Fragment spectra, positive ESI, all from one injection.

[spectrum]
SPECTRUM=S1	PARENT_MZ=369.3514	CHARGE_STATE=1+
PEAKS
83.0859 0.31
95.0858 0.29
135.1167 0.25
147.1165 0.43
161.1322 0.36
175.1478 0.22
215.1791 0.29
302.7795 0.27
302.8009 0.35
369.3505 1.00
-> Composition C27H45+; not identified further. Likely class: Steroids and steroid derivatives. It comes off at 23.1 min. CE 30.
Peak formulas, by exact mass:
- 369.3505 precursor
- 215.1791 C16H23+ (C11H22 lost)
- 175.1478 C13H19+ (C14H26 lost)
- 161.1322 C12H17+
- 147.1165 C11H15+
- 135.1167 C10H15+
- 95.0858 C7H11+
- 83.0859 C6H11+
Possible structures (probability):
- 0.16 Cholesterol, CC(C)CCCC(C)C1CCC2C3CC=C4CC(O)CCC4(C)C3CCC12C as [M+H-H2O]+
- 0.08 5beta-cholestane-3alpha,7alpha-diol, CC(C)CCCC(C)C1CCC2C3C(O)CC4CC(O)CCC4(C)C3CCC12C as [M+H-2H2O]+
- 0.08 CC(C)CCCC(C)C1CCC2C3CCC4CC(O)CC(O)C4(C)C3CCC12C as [M+H-2H2O]+
- 0.08 5-beta-cholestan-3-beta,6-beta-diol, CC(C)CCCC(C)C1CCC2C3CC(O)C4CC(O)CCC4(C)C3CCC12C as [M+H-2H2O]+
- 0.07 CC(C)CCCC(C)C1CCC2C3C(O)CC4=CCCCC4(C)C3CCC12C as [M+H-H2O]+
- 0.53 none of these

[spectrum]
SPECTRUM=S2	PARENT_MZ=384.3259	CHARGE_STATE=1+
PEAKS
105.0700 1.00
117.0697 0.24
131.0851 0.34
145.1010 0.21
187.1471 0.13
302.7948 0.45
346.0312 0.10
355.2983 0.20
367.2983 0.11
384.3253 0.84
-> Composition C26H42NO+; not identified further. Possibly formed in the source. It comes off at 23.1 min. CE 30.
Peak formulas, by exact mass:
- 384.3253 precursor
- 145.1010 C11H13+
- 131.0851 C10H11+
- 117.0697 C9H9+
- 105.0700 C8H9+

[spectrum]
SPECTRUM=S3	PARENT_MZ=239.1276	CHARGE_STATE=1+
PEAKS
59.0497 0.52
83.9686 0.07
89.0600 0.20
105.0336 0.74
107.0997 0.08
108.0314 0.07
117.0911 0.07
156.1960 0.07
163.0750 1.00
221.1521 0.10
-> C13H19O4+; most likely C13H18O4 as [M+H]+. No structure assigned. It comes off at 23.1 min. CE 30.
Peak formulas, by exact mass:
- 163.0750 C10H11O2+ (C3H8O2 lost)
- 117.0911 C6H13O2+ (C7H6O2 lost)
- 105.0336 C7H5O+ (C6H14O3 lost)
- 89.0600 C4H9O2+ (C9H10O2 lost)
- 59.0497 C3H7O+ (C10H12O3 lost)
Possible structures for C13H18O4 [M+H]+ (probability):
- 0.14 2-[2-(2-methoxyethoxy)ethoxy]-1-phenylethanone, COCCOCCOCC(=O)c1ccccc1
- 0.09 1-(2-hydroxypropoxy)propan-2-yl benzoate, CC(O)COCC(C)OC(=O)c1ccccc1
- 0.77 none of these

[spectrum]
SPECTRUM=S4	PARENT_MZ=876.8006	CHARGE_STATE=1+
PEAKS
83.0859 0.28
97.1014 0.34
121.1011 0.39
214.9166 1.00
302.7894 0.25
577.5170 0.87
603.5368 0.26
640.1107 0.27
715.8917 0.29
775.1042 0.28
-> triacylglycerol; TG 52:2; C55H102O6; [M+NH4]+. It comes off at 23.2 min. CE 30.
Peak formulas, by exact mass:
- 603.5368 C39H71O4+
- 121.1011 C9H13+
- 97.1014 C7H13+
- 83.0859 C6H11+

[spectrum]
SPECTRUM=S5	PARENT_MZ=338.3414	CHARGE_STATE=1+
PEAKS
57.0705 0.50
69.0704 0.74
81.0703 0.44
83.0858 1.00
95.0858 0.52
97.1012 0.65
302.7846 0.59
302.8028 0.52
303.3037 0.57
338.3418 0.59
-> Composition C22H44NO+; not identified further. Likely class: Fatty Acyls. It comes off at 23.2 min. CE 30.
Peak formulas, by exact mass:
- 338.3418 precursor
- 97.1012 C7H13+
- 95.0858 C7H11+
- 83.0858 C6H11+
- 81.0703 C6H9+
- 69.0704 C5H9+
- 57.0705 C4H9+

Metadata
MS platform: Thermo Q Exactive HF-X Orbitrap
Run details: run type: pooled QC; method: data-dependent MS2, positive mode; chromatography: Reversed phase; Thermo Accucore C30 (150 x 2.1mm,2.6um); material: Hep3B Cells
Title: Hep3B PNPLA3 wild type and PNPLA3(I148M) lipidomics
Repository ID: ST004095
